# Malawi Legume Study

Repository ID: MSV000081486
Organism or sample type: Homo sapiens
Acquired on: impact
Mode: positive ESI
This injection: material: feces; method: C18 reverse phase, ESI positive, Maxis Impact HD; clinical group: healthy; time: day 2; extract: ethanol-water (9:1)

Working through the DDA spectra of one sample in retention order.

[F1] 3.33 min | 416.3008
85.029 (164) <C4H5O2+>
87.043 (104)
122.028 (150)
144.103 (147) <C7H14NO2+>
149.133 (170) <C11H17+>
193.117 (110)
224.968 (127)
226.904 (110)
262.935 (204)
273.020 (117)
301.124 (107)
332.966 (110)
414.302 (154)
416.304 (999)
ID: CAR 15:1;O2, C22H41NO6, [M+H]+; acylcarnitine by its class-specific fragments.

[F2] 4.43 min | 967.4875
138.060 (35)
356.230 (33)
357.283 (109) <C21H41O2S+>
379.268 (84)
392.325 (49)
397.272 (999)
398.277 (221)
399.279 (57)
495.230 (51)
756.870 (31)
771.553 (46) <C45H80NaO6S+>
869.525 (104) <C48H78NaO10S+ (H2O4S lost)>
870.513 (52)
888.542 (34)
ID: Ion formula C48H80NaO14S2+; adduct and structure open. Estimated probability 1.00.
Structure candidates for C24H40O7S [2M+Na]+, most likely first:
CC(CCC(=O)O)C1CCC2C3CCC4CC(OS(=O)(=O)O)CCC4(C)C3CC(O)C12C, p=30%
Ursodeoxycholic acid 3-sulfate, CC(CCC(=O)O)C1CCC2C3C(O)CC4CC(OS(=O)(=O)O)CCC4(C)C3CCC12C, p=5%
not listed, p=65%

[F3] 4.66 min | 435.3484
119.089 (125)
145.102 (155) <C11H13+>
200.159 (141)
201.171 (187)
213.167 (141)
215.175 (210)
254.211 (148)
372.165 (125)
381.317 (999) <C27H41O+ (3 H2O lost)>
382.144 (145)
383.319 (164)
399.324 (733) <C27H43O2+ (2 H2O lost)>
417.337 (588) <C27H45O3+ (H2O lost)>
433.280 (141)
ID: Ion formula C27H47O4+; adduct and structure open. Class: Steroids and steroid derivatives. Estimated probability 0.92.

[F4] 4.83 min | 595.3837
121.103 (133)
127.114 (127)
141.022 (224)
163.147 (130) <C12H19+>
211.147 (125) <C16H19+>
215.178 (135) <C16H23+>
227.179 (153) <C17H23+>
365.317 (138)
366.333 (125)
375.680 (222)
383.333 (999) <C27H43O+>
384.335 (362)
401.342 (237) <C27H45O2+>
560.374 (135)
ID: Ion formula C33H55O9+; adduct and structure open. Estimated probability 0.94.

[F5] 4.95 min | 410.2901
85.029 (132) <C4H5O2+>
122.115 (64)
144.103 (76) <C7H14NO2+>
189.170 (88)
191.181 (72) <C14H23+>
203.963 (68)
207.184 (62)
208.034 (100)
232.143 (76)
265.154 (56)
298.169 (78)
337.255 (66)
340.219 (56)
410.290 (999) <C23H40NO5+ (precursor)>
ID: Lipid: CAR 16:3;O (C23H39NO5, [M+H]+).

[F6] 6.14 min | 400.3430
85.030 (236) <C4H5O2+>
144.105 (30)
158.037 (15)
184.077 (13)
184.178 (13)
201.185 (13) <C12H25O2+>
239.241 (25)
277.156 (17)
339.254 (25)
341.202 (15)
341.269 (67) <C20H37O4+ (C3H9N lost)>
361.184 (14)
398.328 (183)
400.345 (999) <C23H46NO4+ (precursor)>
ID: Ion formula C23H46NO4+; adduct and structure open. Estimated probability 0.99.

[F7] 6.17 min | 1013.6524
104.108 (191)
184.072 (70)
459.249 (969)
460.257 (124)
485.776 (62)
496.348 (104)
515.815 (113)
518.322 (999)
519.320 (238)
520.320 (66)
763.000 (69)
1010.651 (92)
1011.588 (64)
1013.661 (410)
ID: Ion formula C48H100N2NaO14P2+; adduct and structure open. Class: Glycerophospholipids. Estimated probability 0.99.

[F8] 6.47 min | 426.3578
85.030 (236) <C4H5O2+>
86.034 (11)
95.087 (18)
135.121 (29)
144.104 (32)
178.844 (12)
247.246 (14)
249.251 (10)
265.256 (12)
311.224 (11) <C18H31O4+>
346.061 (11)
367.285 (31) <C22H39O4+ (C3H9N lost)>
424.345 (114)
426.360 (999) <C25H48NO4+ (precursor)>
ID: Ion formula C25H48NO4+; adduct and structure open. Estimated probability 1.00.

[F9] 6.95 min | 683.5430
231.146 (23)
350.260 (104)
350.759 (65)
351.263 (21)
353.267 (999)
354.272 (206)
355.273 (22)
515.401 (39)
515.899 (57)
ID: Ion formula C38H76NaO8+; adduct and structure open. Estimated probability 0.99.
